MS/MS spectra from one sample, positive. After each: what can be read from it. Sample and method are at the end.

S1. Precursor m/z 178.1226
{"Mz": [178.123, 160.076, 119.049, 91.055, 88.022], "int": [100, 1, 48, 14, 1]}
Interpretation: Ion formula C11H16NO+; adduct and structure open. RT 9.6 min.
Ranked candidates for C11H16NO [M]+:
- 0.19 trimethyl(phenacyl)azanium, C[N+](C)(C)CC(=O)c1ccccc1
- 0.06 [(E)-2-(4-hydroxyphenyl)ethenyl]-trimethylazanium, C[N+](C)(C)C=Cc1ccc(O)cc1
- 0.06 trimethyl-(4-methylbenzoyl)azanium, Cc1ccc(C(=O)[N+](C)(C)C)cc1
- 0.04 (2-formylphenyl)methyl-trimethylazanium, C[N+](C)(C)Cc1ccccc1C=O
- 0.65 none of these
Peak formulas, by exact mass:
- 178.123: C11H16NO+ precursor
- 119.049: C8H7O+
- 91.055: C7H7+

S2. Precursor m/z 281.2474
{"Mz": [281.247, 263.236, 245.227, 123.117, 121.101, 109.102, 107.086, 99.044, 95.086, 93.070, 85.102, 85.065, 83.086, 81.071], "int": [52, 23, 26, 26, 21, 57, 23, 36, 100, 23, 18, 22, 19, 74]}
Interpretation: Ion formula C18H33O2+; adduct and structure open. RT 9.6 min.
Peak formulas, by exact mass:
- 281.247: C18H33O2+ precursor
- 245.227: C18H29+
- 123.117: C9H15+
- 121.101: C9H13+
- 109.102: C8H13+
- 107.086: C8H11+
- 99.044: C5H7O2+
- 95.086: C7H11+
- 93.070: C7H9+
- 85.102: C6H13+
- 85.065: C5H9O+
- 83.086: C6H11+
- 81.071: C6H9+

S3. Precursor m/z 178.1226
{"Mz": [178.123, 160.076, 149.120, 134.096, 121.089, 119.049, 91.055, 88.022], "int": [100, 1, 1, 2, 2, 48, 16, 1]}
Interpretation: Ion formula C11H16NO+; adduct and structure open. RT 9.7 min.
Ranked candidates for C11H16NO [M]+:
- 0.12 [(E)-2-(4-hydroxyphenyl)ethenyl]-trimethylazanium, C[N+](C)(C)C=Cc1ccc(O)cc1
- 0.10 trimethyl(phenacyl)azanium, C[N+](C)(C)CC(=O)c1ccccc1
- 0.06 trimethyl-(4-methylbenzoyl)azanium, Cc1ccc(C(=O)[N+](C)(C)C)cc1
- 0.05 (2-formylphenyl)methyl-trimethylazanium, C[N+](C)(C)Cc1ccccc1C=O
- 0.67 none of these
Peak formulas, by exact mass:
- 178.123: C11H16NO+ precursor
- 119.049: C8H7O+
- 91.055: C7H7+

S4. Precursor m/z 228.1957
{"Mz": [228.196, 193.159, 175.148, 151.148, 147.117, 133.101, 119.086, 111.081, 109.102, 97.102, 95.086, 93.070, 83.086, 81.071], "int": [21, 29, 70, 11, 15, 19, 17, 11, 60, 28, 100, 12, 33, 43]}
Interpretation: Ion formula C13H26NO2+; adduct and structure open. Class: Fatty Acyls. RT 9.7 min.
Peak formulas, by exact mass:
- 228.196: C13H26NO2+ precursor
- 193.159: C13H21O+
- 175.148: C13H19+
- 151.148: C11H19+
- 147.117: C11H15+
- 133.101: C10H13+
- 119.086: C9H11+
- 111.081: C7H11O+
- 109.102: C8H13+
- 97.102: C7H13+
- 95.086: C7H11+
- 93.070: C7H9+
- 83.086: C6H11+
- 81.071: C6H9+

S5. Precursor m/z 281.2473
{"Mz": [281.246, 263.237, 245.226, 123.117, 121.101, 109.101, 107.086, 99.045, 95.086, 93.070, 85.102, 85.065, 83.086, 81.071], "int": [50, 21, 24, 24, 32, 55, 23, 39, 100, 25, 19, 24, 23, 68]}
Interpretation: C18H32O2, [M+H]+: FA 18:2 or an isomer (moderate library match). Belongs to fatty acid. RT 9.8 min.
Peak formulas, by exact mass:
- 281.246: C18H33O2+ precursor
- 263.237: C18H31O+
- 245.226: C18H29+
- 123.117: C9H15+
- 121.101: C9H13+
- 109.101: C8H13+
- 107.086: C8H11+
- 95.086: C7H11+
- 93.070: C7H9+
- 85.065: C5H9O+
- 83.086: C6H11+
- 81.071: C6H9+

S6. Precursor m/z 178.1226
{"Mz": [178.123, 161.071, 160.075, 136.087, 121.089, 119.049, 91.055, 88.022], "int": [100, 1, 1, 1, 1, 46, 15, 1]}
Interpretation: Ion formula C11H16NO+; adduct and structure open. RT 9.8 min.
Ranked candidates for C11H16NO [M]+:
- 0.12 [(E)-2-(4-hydroxyphenyl)ethenyl]-trimethylazanium, C[N+](C)(C)C=Cc1ccc(O)cc1
- 0.10 trimethyl(phenacyl)azanium, C[N+](C)(C)CC(=O)c1ccccc1
- 0.06 trimethyl-(4-methylbenzoyl)azanium, Cc1ccc(C(=O)[N+](C)(C)C)cc1
- 0.05 (2-formylphenyl)methyl-trimethylazanium, C[N+](C)(C)Cc1ccccc1C=O
- 0.67 none of these
Peak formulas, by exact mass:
- 178.123: C11H16NO+ precursor
- 119.049: C8H7O+
- 91.055: C7H7+

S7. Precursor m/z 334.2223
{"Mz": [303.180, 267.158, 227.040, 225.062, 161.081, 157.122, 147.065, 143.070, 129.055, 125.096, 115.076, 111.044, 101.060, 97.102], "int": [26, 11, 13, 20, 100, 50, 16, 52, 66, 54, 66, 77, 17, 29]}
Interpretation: Ion C16H32NO6+, likely [M+NH4]+ of C16H28O6; structure open. RT 9.8 min.
Peak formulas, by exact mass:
- 161.081: C7H13O4+
- 157.122: C9H17O2+
- 147.065: C6H11O4+
- 143.070: C7H11O3+
- 129.055: C6H9O3+
- 125.096: C8H13O+
- 115.076: C6H11O2+
- 111.044: C6H7O2+
- 101.060: C5H9O2+
- 97.102: C7H13+

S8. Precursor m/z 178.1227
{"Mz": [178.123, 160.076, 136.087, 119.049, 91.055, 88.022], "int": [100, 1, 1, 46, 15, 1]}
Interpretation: Ion formula C11H16NO+; adduct and structure open. RT 9.9 min.
Ranked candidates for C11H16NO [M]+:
- 0.19 trimethyl(phenacyl)azanium, C[N+](C)(C)CC(=O)c1ccccc1
- 0.06 [(E)-2-(4-hydroxyphenyl)ethenyl]-trimethylazanium, C[N+](C)(C)C=Cc1ccc(O)cc1
- 0.06 trimethyl-(4-methylbenzoyl)azanium, Cc1ccc(C(=O)[N+](C)(C)C)cc1
- 0.04 (2-formylphenyl)methyl-trimethylazanium, C[N+](C)(C)Cc1ccccc1C=O
- 0.65 none of these
Peak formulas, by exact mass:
- 178.123: C11H16NO+ precursor
- 119.049: C8H7O+
- 91.055: C7H7+

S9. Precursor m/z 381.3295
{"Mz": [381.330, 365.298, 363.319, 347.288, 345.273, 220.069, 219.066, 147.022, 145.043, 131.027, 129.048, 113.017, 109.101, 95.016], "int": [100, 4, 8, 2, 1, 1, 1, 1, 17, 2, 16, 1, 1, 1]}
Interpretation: Not annotated. RT 9.9 min.

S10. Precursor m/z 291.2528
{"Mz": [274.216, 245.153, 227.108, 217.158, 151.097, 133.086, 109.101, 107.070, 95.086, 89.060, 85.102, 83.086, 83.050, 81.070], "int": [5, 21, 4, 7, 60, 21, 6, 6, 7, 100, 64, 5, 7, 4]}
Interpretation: Unassigned. RT 9.9 min.

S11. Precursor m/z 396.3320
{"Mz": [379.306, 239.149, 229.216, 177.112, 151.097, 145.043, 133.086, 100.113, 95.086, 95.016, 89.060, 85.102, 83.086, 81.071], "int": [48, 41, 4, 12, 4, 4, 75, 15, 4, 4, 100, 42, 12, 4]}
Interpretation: Ion C20H46NO6+, likely [M+NH4]+ of C20H42O6; structure open. Class: Organooxygen compounds. RT 9.9 min.
Ranked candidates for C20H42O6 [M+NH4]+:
- 0.52 2-[2-[2-[2-(2-decoxyethoxy)ethoxy]ethoxy]ethoxy]ethanol, CCCCCCCCCCOCCOCCOCCOCCOCCO
- 0.06 CCCCC(C)CCCCOCCOCCOCCOCCOCCO
- 0.05 CCCCCCC(C)CCOCCOCCOCCOCCOCCO
- 0.04 CC(C)CCCCCCCOCCOCCOCCOCCOCCO
- 0.04 CCCCCC(C)CCCOCCOCCOCCOCCOCCO
- 0.29 none of these
Peak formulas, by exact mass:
- 379.306: C20H43O6+
- 239.149: C10H23O6+
- 177.112: C8H17O4+
- 151.097: C6H15O4+
- 133.086: C6H13O3+
- 89.060: C4H9O2+
- 85.102: C6H13+
- 83.086: C6H11+

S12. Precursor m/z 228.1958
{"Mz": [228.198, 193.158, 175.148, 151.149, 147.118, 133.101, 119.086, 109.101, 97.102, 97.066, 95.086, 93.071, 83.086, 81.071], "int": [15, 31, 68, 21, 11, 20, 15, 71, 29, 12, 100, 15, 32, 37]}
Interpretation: Ion formula C13H26NO2+; adduct and structure open. RT 9.9 min.
Peak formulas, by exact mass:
- 228.198: C13H26NO2+ precursor
- 193.158: C13H21O+
- 175.148: C13H19+
- 151.149: C11H19+
- 147.118: C11H15+
- 133.101: C10H13+
- 119.086: C9H11+
- 109.101: C8H13+
- 97.102: C7H13+
- 97.066: C6H9O+
- 95.086: C7H11+
- 93.071: C7H9+
- 83.086: C6H11+
- 81.071: C6H9+

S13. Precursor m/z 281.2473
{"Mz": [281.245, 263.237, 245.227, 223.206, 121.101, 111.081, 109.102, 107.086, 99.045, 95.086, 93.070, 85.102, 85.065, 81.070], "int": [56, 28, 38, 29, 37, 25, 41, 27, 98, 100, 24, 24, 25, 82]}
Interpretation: Tentative: FA 18:2 (C18H32O2, [M+H]+). RT 10.0 min.
Peak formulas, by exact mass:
- 281.245: C18H33O2+ precursor
- 263.237: C18H31O+
- 245.227: C18H29+
- 121.101: C9H13+
- 111.081: C7H11O+
- 109.102: C8H13+
- 107.086: C8H11+
- 95.086: C7H11+
- 93.070: C7H9+
- 85.065: C5H9O+
- 81.070: C6H9+

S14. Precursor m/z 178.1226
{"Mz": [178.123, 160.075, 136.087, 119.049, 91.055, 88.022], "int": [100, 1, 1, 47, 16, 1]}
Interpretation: Ion formula C11H16NO+; adduct and structure open. RT 10.0 min.
Ranked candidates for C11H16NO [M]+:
- 0.19 trimethyl(phenacyl)azanium, C[N+](C)(C)CC(=O)c1ccccc1
- 0.06 [(E)-2-(4-hydroxyphenyl)ethenyl]-trimethylazanium, C[N+](C)(C)C=Cc1ccc(O)cc1
- 0.06 trimethyl-(4-methylbenzoyl)azanium, Cc1ccc(C(=O)[N+](C)(C)C)cc1
- 0.04 (2-formylphenyl)methyl-trimethylazanium, C[N+](C)(C)Cc1ccccc1C=O
- 0.65 none of these
Peak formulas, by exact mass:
- 178.123: C11H16NO+ precursor
- 119.049: C8H7O+
- 91.055: C7H7+

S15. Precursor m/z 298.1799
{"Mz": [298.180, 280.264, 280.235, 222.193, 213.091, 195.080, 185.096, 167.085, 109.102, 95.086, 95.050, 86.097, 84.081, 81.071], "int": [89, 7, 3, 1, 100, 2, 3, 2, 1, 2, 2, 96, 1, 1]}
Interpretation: Ion C19H24NO2+, likely [M+H]+ of C19H23NO2; structure open. RT 10.0 min.
Peak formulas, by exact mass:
- 298.180: C19H24NO2+ precursor
- 213.091: C14H13O2+
- 86.097: C5H12N+

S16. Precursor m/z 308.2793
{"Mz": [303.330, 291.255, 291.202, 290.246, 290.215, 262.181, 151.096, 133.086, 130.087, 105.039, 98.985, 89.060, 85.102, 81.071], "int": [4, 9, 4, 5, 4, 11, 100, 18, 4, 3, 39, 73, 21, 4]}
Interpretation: Ion C16H38NO4+, likely [M+NH4]+ of C16H34O4; structure open. Class: Organooxygen compounds. RT 10.0 min.
Ranked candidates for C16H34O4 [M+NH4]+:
- 0.18 2-[2-(2-decoxyethoxy)ethoxy]ethanol, CCCCCCCCCCOCCOCCOCCO
- 0.08 2-[2-[2-(8-methylnonoxy)ethoxy]ethoxy]ethanol, CC(C)CCCCCCCOCCOCCOCCO
- 0.04 2-[2-[2-(2-methylnonoxy)ethoxy]ethoxy]ethanol, CCCCCCCC(C)COCCOCCOCCO
- 0.03 2-[2-[2-(3-methylnonoxy)ethoxy]ethoxy]ethanol, CCCCCCC(C)CCOCCOCCOCCO
- 0.67 none of these
Peak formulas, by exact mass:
- 291.255: C16H35O4+
- 151.096: C6H15O4+
- 85.102: C6H13+
- 81.071: C6H9+

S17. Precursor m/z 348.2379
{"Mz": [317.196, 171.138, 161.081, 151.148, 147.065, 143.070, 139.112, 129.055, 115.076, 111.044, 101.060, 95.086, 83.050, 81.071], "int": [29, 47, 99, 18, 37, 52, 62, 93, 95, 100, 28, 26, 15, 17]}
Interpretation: Ion C17H34NO6+, likely [M+NH4]+ of C17H30O6; structure open. RT 10.1 min.
Peak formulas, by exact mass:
- 317.196: C16H29O6+
- 171.138: C10H19O2+
- 161.081: C7H13O4+
- 151.148: C11H19+
- 147.065: C6H11O4+
- 143.070: C7H11O3+
- 139.112: C9H15O+
- 129.055: C6H9O3+
- 115.076: C6H11O2+
- 111.044: C6H7O2+
- 101.060: C5H9O2+
- 95.086: C7H11+
- 83.050: C5H7O+
- 81.071: C6H9+

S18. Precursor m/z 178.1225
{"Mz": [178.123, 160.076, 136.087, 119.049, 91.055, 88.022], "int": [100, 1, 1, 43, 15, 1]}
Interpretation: Ion formula C11H16NO+; adduct and structure open. RT 10.1 min.
Ranked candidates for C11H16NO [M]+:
- 0.19 trimethyl(phenacyl)azanium, C[N+](C)(C)CC(=O)c1ccccc1
- 0.06 [(E)-2-(4-hydroxyphenyl)ethenyl]-trimethylazanium, C[N+](C)(C)C=Cc1ccc(O)cc1
- 0.06 trimethyl-(4-methylbenzoyl)azanium, Cc1ccc(C(=O)[N+](C)(C)C)cc1
- 0.04 (2-formylphenyl)methyl-trimethylazanium, C[N+](C)(C)Cc1ccccc1C=O
- 0.65 none of these
Peak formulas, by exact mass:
- 178.123: C11H16NO+ precursor
- 119.049: C8H7O+
- 91.055: C7H7+

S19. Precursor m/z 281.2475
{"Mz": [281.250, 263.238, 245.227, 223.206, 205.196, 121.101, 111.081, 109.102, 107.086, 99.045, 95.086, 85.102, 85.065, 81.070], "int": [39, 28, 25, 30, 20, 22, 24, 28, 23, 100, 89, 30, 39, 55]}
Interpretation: Ion formula C18H33O2+; adduct and structure open. Class: Fatty Acyls. RT 10.1 min.
Peak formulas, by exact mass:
- 281.250: C18H33O2+ precursor
- 263.238: C18H31O+
- 245.227: C18H29+
- 223.206: C15H27O+
- 205.196: C15H25+
- 121.101: C9H13+
- 111.081: C7H11O+
- 109.102: C8H13+
- 107.086: C8H11+
- 99.045: C5H7O2+
- 95.086: C7H11+
- 85.102: C6H13+
- 85.065: C5H9O+
- 81.070: C6H9+

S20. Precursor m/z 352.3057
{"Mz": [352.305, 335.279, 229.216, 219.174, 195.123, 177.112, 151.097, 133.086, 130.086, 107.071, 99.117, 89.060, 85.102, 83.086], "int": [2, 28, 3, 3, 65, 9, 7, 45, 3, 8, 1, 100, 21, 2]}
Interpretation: Ion C18H42NO5+, likely [M+NH4]+ of C18H38O5; structure open. Class: Organooxygen compounds. RT 10.1 min.
Ranked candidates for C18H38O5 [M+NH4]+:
- 0.37 2-[2-[2-(2-decoxyethoxy)ethoxy]ethoxy]ethanol, CCCCCCCCCCOCCOCCOCCOCCO
- 0.05 2-[2-[2-[2-(8-methylnonoxy)ethoxy]ethoxy]ethoxy]ethanol, CC(C)CCCCCCCOCCOCCOCCOCCO
- 0.58 none of these
Peak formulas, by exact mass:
- 352.305: C18H42NO5+ precursor
- 335.279: C18H39O5+
- 195.123: C8H19O5+
- 151.097: C6H15O4+
- 107.071: C4H11O3+
- 85.102: C6H13+

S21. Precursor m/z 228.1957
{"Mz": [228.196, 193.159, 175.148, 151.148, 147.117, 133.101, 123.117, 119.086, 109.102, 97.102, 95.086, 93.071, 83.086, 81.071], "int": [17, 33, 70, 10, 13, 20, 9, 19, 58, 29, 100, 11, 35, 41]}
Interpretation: Ion formula C13H26NO2+; adduct and structure open. Class: Fatty Acyls. RT 10.1 min.
Peak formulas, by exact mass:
- 228.196: C13H26NO2+ precursor
- 193.159: C13H21O+
- 175.148: C13H19+
- 151.148: C11H19+
- 147.117: C11H15+
- 133.101: C10H13+
- 123.117: C9H15+
- 119.086: C9H11+
- 109.102: C8H13+
- 97.102: C7H13+
- 95.086: C7H11+
- 93.071: C7H9+
- 83.086: C6H11+
- 81.071: C6H9+

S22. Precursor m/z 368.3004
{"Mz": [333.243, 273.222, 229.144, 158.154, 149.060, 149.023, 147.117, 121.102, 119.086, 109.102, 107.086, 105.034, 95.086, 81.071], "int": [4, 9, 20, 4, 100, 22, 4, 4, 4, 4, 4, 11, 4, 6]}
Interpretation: Not annotated. RT 10.2 min.

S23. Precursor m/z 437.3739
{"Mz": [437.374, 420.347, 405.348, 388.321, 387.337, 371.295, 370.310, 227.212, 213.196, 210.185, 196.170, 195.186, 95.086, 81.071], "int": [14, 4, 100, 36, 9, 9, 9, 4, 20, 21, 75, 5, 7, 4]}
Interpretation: Ion formula C26H49N2O3+; adduct and structure open. RT 10.2 min.
Peak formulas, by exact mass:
- 437.374: C26H49N2O3+ precursor
- 405.348: C25H45N2O2+
- 388.321: C25H42NO2+
- 213.196: C12H25N2O+
- 210.185: C13H24NO+
- 196.170: C12H22NO+
- 195.186: C12H23N2+
- 95.086: C7H11+

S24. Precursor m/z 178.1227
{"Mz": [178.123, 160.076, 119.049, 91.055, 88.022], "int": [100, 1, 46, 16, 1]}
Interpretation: Ion formula C11H16NO+; adduct and structure open. RT 10.2 min.
Ranked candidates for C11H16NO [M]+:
- 0.19 trimethyl(phenacyl)azanium, C[N+](C)(C)CC(=O)c1ccccc1
- 0.06 [(E)-2-(4-hydroxyphenyl)ethenyl]-trimethylazanium, C[N+](C)(C)C=Cc1ccc(O)cc1
- 0.06 trimethyl-(4-methylbenzoyl)azanium, Cc1ccc(C(=O)[N+](C)(C)C)cc1
- 0.04 (2-formylphenyl)methyl-trimethylazanium, C[N+](C)(C)Cc1ccccc1C=O
- 0.65 none of these
Peak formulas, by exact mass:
- 178.123: C11H16NO+ precursor
- 119.049: C8H7O+
- 91.055: C7H7+

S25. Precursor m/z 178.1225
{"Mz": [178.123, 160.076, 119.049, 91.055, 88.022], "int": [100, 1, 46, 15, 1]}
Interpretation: Ion formula C11H16NO+; adduct and structure open. RT 10.3 min.
Ranked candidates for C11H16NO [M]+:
- 0.19 trimethyl(phenacyl)azanium, C[N+](C)(C)CC(=O)c1ccccc1
- 0.06 [(E)-2-(4-hydroxyphenyl)ethenyl]-trimethylazanium, C[N+](C)(C)C=Cc1ccc(O)cc1
- 0.06 trimethyl-(4-methylbenzoyl)azanium, Cc1ccc(C(=O)[N+](C)(C)C)cc1
- 0.04 (2-formylphenyl)methyl-trimethylazanium, C[N+](C)(C)Cc1ccccc1C=O
- 0.65 none of these
Peak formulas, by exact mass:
- 178.123: C11H16NO+ precursor
- 119.049: C8H7O+
- 91.055: C7H7+

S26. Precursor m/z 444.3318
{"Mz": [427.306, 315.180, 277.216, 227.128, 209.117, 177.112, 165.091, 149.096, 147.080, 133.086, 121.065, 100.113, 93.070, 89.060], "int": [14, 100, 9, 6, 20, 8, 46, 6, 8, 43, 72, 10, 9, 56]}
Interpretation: Ion formula C24H46NO6+; adduct and structure open. Class: Benzene and substituted derivatives. RT 10.3 min.
Peak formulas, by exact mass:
- 427.306: C24H43O6+
- 315.180: C16H27O6+
- 227.128: C12H19O4+
- 209.117: C12H17O3+
- 165.091: C10H13O2+
- 149.096: C10H13O+
- 147.080: C10H11O+
- 121.065: C8H9O+
- 93.070: C7H9+

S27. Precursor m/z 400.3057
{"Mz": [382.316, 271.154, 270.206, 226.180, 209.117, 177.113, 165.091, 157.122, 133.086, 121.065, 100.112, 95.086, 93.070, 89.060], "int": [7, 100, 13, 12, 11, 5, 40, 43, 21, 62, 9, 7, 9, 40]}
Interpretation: Ion formula C22H42NO5+; adduct and structure open. RT 10.4 min.
Peak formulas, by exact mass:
- 271.154: C14H23O5+
- 270.206: C15H28NO3+
- 226.180: C13H24NO2+
- 209.117: C12H17O3+
- 165.091: C10H13O2+
- 157.122: C9H17O2+
- 121.065: C8H9O+
- 95.086: C7H11+
- 93.070: C7H9+

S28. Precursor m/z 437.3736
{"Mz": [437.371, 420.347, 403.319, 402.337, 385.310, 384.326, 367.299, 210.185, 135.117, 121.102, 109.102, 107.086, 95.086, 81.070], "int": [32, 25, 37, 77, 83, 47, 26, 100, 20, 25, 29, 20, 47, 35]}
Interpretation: Ion formula C26H49N2O3+; adduct and structure open. RT 10.4 min.
Peak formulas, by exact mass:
- 437.371: C26H49N2O3+ precursor
- 420.347: C26H46NO3+
- 402.337: C26H44NO2+
- 384.326: C26H42NO+
- 210.185: C13H24NO+
- 135.117: C10H15+
- 121.102: C9H13+
- 109.102: C8H13+
- 107.086: C8H11+
- 95.086: C7H11+
- 81.070: C6H9+

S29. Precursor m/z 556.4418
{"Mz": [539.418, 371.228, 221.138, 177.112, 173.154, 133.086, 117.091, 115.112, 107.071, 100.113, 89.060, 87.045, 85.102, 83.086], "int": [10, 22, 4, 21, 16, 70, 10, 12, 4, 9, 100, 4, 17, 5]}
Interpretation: Ion formula C28H62NO9+; adduct and structure open. Class: Organooxygen compounds. RT 10.4 min.
Peak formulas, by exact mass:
- 539.418: C28H59O9+
- 371.228: C16H35O9+
- 177.112: C8H17O4+
- 173.154: C10H21O2+
- 133.086: C6H13O3+
- 117.091: C6H13O2+
- 115.112: C7H15O+
- 89.060: C4H9O2+
- 87.045: C4H7O2+
- 85.102: C6H13+
- 83.086: C6H11+

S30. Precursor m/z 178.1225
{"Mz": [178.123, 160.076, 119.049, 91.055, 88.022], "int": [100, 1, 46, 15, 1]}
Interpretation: Ion formula C11H16NO+; adduct and structure open. RT 10.4 min.
Ranked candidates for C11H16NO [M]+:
- 0.19 trimethyl(phenacyl)azanium, C[N+](C)(C)CC(=O)c1ccccc1
- 0.06 [(E)-2-(4-hydroxyphenyl)ethenyl]-trimethylazanium, C[N+](C)(C)C=Cc1ccc(O)cc1
- 0.06 trimethyl-(4-methylbenzoyl)azanium, Cc1ccc(C(=O)[N+](C)(C)C)cc1
- 0.04 (2-formylphenyl)methyl-trimethylazanium, C[N+](C)(C)Cc1ccccc1C=O
- 0.65 none of these
Peak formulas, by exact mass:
- 178.123: C11H16NO+ precursor
- 119.049: C8H7O+
- 91.055: C7H7+

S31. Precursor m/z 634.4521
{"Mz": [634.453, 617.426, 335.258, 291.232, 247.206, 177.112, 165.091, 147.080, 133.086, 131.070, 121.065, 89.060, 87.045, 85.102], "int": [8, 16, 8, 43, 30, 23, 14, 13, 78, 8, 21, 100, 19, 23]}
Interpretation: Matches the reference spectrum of Nonoxynol-9. Formula C33H60O10, ion [M+NH4]+, structure CCCCCCCCCc1ccc(OCCOCCOCCOCCOCCOCCOCCOCCOCCO)cc1. RT 10.5 min.
Peak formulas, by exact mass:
- 634.453: C33H64NO10+ precursor
- 617.426: C33H61O10+
- 335.258: C21H35O3+
- 291.232: C19H31O2+
- 247.206: C17H27O+
- 177.112: C8H17O4+
- 165.091: C10H13O2+
- 147.080: C10H11O+
- 133.086: C6H13O3+
- 131.070: C6H11O3+
- 121.065: C8H9O+
- 89.060: C4H9O2+
- 87.045: C4H7O2+
- 85.102: C6H13+

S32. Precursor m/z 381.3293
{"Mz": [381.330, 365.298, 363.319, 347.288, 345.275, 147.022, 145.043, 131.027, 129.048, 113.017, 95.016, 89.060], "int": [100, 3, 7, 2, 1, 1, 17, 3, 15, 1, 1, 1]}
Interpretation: No confident match or formula. RT 10.5 min.

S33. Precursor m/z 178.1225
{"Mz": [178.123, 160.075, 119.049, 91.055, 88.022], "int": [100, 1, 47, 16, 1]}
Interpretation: Ion formula C11H16NO+; adduct and structure open. RT 10.5 min.
Ranked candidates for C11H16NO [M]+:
- 0.19 trimethyl(phenacyl)azanium, C[N+](C)(C)CC(=O)c1ccccc1
- 0.06 [(E)-2-(4-hydroxyphenyl)ethenyl]-trimethylazanium, C[N+](C)(C)C=Cc1ccc(O)cc1
- 0.06 trimethyl-(4-methylbenzoyl)azanium, Cc1ccc(C(=O)[N+](C)(C)C)cc1
- 0.04 (2-formylphenyl)methyl-trimethylazanium, C[N+](C)(C)Cc1ccccc1C=O
- 0.65 none of these
Peak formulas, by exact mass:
- 178.123: C11H16NO+ precursor
- 119.049: C8H7O+
- 91.055: C7H7+

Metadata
MS platform: Q Exactive
Method: basic mobile phase
Run type: blank
Project: 2D-DOM I
